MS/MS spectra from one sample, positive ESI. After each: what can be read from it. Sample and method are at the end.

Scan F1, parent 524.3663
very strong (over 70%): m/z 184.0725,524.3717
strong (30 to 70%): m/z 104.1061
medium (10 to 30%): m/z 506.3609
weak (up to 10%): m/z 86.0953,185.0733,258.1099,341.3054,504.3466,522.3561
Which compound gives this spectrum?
Assigned ions: 506.3609 C26H53NO6P+, 104.1061 C5H14NO+. [M+H]+ of LPC 18:0, C26H54NO7P (rule-based lipid annotation). Branching and the place of the chain on the backbone are not determined. tR 174 s.

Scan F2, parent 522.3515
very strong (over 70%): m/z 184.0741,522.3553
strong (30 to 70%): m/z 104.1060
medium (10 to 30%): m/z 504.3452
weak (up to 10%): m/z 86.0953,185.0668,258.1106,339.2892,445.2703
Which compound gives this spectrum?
Fragments are those of a lysophosphatidylcholine. Mass fits LPC 18:1, C26H52NO7P, as [M+H]+. tR 175 s.

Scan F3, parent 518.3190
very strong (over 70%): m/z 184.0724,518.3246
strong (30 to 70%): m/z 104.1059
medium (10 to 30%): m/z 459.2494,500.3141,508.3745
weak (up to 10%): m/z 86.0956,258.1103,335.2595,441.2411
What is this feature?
The ion is C24H50NNaO7P+. Likely class: Glycerophospholipids. Another ion of the same compound would help confirm this. tR 179 s.

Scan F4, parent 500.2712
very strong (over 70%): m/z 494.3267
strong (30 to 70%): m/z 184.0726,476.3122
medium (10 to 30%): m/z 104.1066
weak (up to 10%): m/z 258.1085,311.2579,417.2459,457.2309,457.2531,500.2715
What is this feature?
Lipid: LPC 17:5 (C25H42NO7P, [M+H]+). tR 179 s.

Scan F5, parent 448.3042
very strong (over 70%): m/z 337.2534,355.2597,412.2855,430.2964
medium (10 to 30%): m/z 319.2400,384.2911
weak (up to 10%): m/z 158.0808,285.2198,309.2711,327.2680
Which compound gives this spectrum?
The ion is C26H42NO5+. Likely class: Steroids and steroid derivatives. tR 180 s.

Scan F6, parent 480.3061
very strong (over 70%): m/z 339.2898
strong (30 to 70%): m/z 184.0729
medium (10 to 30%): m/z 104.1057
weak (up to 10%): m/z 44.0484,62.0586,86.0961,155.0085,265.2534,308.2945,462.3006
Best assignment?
The ion is C23H47NO7P+. Likely class: Glycerophospholipids. May be an in-source fragment. tR 180 s.

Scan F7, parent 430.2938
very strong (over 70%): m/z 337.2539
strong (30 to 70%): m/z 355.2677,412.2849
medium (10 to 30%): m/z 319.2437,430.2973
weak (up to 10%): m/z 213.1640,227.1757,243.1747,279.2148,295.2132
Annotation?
The ion is C26H40NO4+. Likely class: Steroids and steroid derivatives. tR 180 s.

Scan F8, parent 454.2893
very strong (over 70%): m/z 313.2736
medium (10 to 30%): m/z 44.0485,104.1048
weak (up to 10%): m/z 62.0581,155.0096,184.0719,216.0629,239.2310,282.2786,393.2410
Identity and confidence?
Fragment formulas: 313.2736 C19H37O3+, 104.1048 C5H14NO+. The ion is C21H45NO7P+. Likely class: Glycerophospholipids. tR 181 s.

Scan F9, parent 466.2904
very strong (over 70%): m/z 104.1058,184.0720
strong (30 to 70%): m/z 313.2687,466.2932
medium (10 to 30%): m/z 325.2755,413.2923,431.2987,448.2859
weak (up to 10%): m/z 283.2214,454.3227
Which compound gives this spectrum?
Main product ions: 184.0720 C5H15NO4P+, 104.1058 C5H14NO+. The ion is C22H45NO7P+. Likely class: Glycerophospholipids. tR 181 s.

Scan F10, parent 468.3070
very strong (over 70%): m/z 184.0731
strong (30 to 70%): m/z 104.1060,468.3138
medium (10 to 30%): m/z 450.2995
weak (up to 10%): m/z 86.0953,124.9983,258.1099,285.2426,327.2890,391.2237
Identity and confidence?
Peaks explained: 450.2995 C22H45NO6P+, 285.2426 C17H33O3+, 104.1060 C5H14NO+, 86.0953 C5H12N+. Level 3: LPC 14:0 | C22H46NO7P | [M+H]+. tR 182 s.

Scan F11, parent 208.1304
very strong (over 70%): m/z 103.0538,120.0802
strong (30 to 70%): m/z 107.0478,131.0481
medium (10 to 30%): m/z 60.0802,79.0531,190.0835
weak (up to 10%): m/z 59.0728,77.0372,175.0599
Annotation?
The ion is C12H18NO2+. tR 182 s.

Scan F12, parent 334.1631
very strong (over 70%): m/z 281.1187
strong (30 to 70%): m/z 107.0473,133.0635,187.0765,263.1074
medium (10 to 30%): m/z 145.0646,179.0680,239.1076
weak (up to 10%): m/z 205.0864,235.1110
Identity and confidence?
Ion C18H24NO5+, likely [M+NH4]+ of C18H20O5; structure open. tR 182 s.

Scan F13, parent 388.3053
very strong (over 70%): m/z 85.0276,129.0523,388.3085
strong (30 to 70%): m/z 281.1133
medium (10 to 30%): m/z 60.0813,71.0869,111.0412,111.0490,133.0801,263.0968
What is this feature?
Lipid: CAR 14:0;O (C21H41NO5, [M+H]+). tR 182 s.

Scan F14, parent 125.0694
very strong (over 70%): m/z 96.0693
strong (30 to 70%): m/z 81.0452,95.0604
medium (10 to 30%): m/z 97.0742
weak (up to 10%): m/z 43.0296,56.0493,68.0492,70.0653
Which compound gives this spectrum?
Peaks explained: 95.0604 C5H7N2+, 81.0452 C4H5N2+, 70.0653 C4H8N+. Ion C6H9N2O+, likely [M+H]+ of C6H8N2O; structure open. Likely class: Azoles. tR 183 s.
Structure candidates for C6H8N2O [M+H]+, most likely first: 2-(3-methylimidazol-4-yl)acetaldehyde, Cn1cncc1CC=O: 20%; Cn1cnc(CC=O)c1: 19%; 4-methylpyrazine-1-carbaldehyde, CN1C=CN(C=O)C=C1: 3%; not listed: 58%

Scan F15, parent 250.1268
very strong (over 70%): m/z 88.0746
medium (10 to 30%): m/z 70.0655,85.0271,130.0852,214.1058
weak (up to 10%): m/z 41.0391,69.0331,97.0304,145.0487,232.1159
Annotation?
Ion C10H20NO6+, likely [M+H]+ of C10H19NO6; structure open. tR 183 s.
Structure candidates for C10H19NO6 [M+H]+, most likely first: 2-(hydroxymethyl)-6-morpholin-4-yloxane-3,4,5-triol, OCC1OC(N2CCOCC2)C(O)C(O)C1O: 9%; N-[3,4,5-trihydroxy-6-(hydroxymethyl)oxan-2-yl]butanamide, CCCC(=O)NC1OC(CO)C(O)C(O)C1O: 3%; not listed: 88%

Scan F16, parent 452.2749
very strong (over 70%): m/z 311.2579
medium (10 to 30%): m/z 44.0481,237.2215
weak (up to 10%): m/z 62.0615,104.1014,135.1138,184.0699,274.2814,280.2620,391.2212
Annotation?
Assigned ions: 311.2579 C19H35O3+, 237.2215 C16H29O+. The ion is C21H43NO7P+. Likely class: Glycerophospholipids. tR 183 s.

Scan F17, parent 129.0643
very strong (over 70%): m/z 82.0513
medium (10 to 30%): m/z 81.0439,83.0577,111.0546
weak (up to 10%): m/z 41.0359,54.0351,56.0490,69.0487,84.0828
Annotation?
Fragment formulas: 111.0546 C5H7N2O+, 81.0439 C4H5N2+. Ion C5H9N2O2+, likely [M+H]+ of C5H8N2O2; structure open. tR 185 s.
Structure candidates for C5H8N2O2 [M+H]+, most likely first: 2-(1H-imidazol-5-yl)ethane-1,1-diol, OC(O)Cc1cnc[nH]1: 36%; 2-(1H-imidazol-2-yl)ethane-1,1-diol, OC(O)Cc1ncc[nH]1: 12%; 1-(1H-imidazol-2-yl)ethane-1,2-diol, OCC(O)c1ncc[nH]1: 6%; not listed: 46%

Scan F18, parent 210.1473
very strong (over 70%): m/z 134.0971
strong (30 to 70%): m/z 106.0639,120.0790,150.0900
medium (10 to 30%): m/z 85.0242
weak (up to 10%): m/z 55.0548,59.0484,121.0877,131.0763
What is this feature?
Assigned ions: 150.0900 C9H12NO+, 134.0971 C9H12N+, 120.0790 C8H10N+, 106.0639 C7H8N+. Ion C12H20NO2+, likely [M+H]+ of C12H19NO2; structure open. tR 185 s.
Structure candidates for C12H19NO2 [M+H]+, most likely first: 1-[N-(2-hydroxypropyl)anilino]propan-2-ol, CC(O)CN(CC(C)O)c1ccccc1: 8%; Cc1cccc(N(CCO)CCCO)c1 (in silico): 7%; Cc1ccc(N(CCO)CCCO)cc1 (in silico): 3%; not listed: 82%

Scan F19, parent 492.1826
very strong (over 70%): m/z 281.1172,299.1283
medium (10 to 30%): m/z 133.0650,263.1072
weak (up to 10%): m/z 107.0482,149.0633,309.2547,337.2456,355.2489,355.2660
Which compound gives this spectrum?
The ion is C24H30NO10+. Likely class: Lignan glycosides. tR 186 s.

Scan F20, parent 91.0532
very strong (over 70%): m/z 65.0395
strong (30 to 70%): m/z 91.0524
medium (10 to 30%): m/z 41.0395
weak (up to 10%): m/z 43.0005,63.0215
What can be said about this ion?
The ion is C7H7+. tR 187 s.

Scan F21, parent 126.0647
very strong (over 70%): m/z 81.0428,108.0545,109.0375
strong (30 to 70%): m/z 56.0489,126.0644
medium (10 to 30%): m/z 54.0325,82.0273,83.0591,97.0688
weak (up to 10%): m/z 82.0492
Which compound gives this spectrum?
[M+H]+ of 5-methylcytosine (C5H7N3O); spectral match. Cc1cnc(=O)[nH]c1N. Compound class: Organoheterocyclic compounds > Diazines. tR 187 s.

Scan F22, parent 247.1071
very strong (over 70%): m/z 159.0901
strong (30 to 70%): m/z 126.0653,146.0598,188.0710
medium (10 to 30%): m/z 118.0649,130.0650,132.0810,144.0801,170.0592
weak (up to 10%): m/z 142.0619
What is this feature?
C13H14N2O3, seen as [M+H]+. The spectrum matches N-Acetyltryptophan, CC(O)=NC(Cc1c[nH]c2ccccc12)C(=O)O (MSI level 2). (Carboxylic acids and derivatives). tR 188 s.

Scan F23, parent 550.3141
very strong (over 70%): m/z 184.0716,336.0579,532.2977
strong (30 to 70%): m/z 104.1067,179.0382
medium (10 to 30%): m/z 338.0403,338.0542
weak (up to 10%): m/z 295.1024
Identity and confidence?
Not annotated. tR 189 s.

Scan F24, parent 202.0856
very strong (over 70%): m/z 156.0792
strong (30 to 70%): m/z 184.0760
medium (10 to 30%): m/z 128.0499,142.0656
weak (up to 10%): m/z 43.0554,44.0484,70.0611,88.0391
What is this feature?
Level 4: C12H11NO2 | [M+H]+. tR 189 s.

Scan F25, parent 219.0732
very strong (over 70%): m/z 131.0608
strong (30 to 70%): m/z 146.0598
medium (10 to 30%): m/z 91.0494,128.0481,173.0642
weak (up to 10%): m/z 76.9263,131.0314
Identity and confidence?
The ion is C11H11N2O3+. tR 193 s.

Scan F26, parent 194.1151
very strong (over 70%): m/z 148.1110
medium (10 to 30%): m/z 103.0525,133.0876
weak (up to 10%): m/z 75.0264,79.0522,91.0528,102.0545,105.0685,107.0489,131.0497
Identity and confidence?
Ion C11H16NO2+, likely [M+H]+ of C11H15NO2; structure open. Likely class: Carboxylic acids and derivatives. tR 194 s.
Structure candidates for C11H15NO2 [M+H]+, most likely first: N,N-Dimethyl-phenylalanine, CN(C)C(Cc1ccccc1)C(=O)O: 35%; not listed: 65%

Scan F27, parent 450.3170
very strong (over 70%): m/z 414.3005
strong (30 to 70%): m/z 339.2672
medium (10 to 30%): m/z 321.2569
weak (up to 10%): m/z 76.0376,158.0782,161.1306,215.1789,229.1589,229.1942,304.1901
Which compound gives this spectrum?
Main product ions: 414.3005 C26H40NO3+, 339.2672 C24H35O+. [M+H]+ of C26H43NO5: Glycoursodeoxycholic acid, CC(CCC(=O)NCC(=O)O)C1CCC2C3C(O)CC4CC(O)CCC4(C)C3CCC12C, or an isomer much like it. Likely class: Steroids and steroid derivatives. tR 195 s.
Structure candidates for C26H43NO5 [M+H]+, most likely first: glycodeoxycholic acid, CC(CCC(=O)NCC(=O)O)C1CCC2C3CCC4CC(O)CCC4(C)C3CC(O)C12C: 30%; Glycoursodeoxycholic acid, CC(CCC(=O)NCC(=O)O)C1CCC2C3C(O)CC4CC(O)CCC4(C)C3CCC12C: 11%; not listed: 59%

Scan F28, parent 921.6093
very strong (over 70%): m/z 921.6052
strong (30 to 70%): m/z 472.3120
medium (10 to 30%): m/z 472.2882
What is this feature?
[2M+Na]+ of C26H43NO5: Glycoursodeoxycholic acid, CC(CCC(=O)NCC(=O)O)C1CCC2C3C(O)CC4CC(O)CCC4(C)C3CCC12C, or an isomer much like it. Another ion of the same compound would help confirm this. tR 196 s.

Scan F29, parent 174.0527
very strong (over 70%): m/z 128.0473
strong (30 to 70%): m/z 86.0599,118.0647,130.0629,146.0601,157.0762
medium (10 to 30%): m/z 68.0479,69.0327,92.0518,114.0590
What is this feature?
Ion C10H8NO2+, likely [M+H]+ of C10H7NO2; structure open. tR 197 s.
Structure candidates for C10H7NO2 [M+H]+, most likely first: 2-quinolinecarboxylic acid, O=C(O)c1ccc2ccccc2n1: 24%; N-Phenylmaleimide, O=C1C=CC(=O)N1c1ccccc1: 6%; Quinoline-3-carboxylic acid, O=C(O)c1cnc2ccccc2c1: 5%; not listed: 65%

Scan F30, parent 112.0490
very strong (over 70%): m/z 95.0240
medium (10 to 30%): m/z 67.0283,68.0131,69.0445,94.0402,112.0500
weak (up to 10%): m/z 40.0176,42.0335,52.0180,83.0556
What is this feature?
Losses: H3N (ammonia) to 95.0240. Putatively Cytosine (C4H5N3O, [M+H]+): O=c1nccc(N)[nH]1. Class: Organoheterocyclic compounds / Diazines. tR 198 s.

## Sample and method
Study design: Metabolites in vinegar were profiled by UPLC-QTOF-MS.
Preparation in this study: UPLC-QTOF-MS of vinegar, positive mode.
Method: positive mode UPLC-QTOF
Run type: pooled QC
Title: Analysis of metabolites in vinegar using UPLC-Qtof-MS
Keywords: vinegar
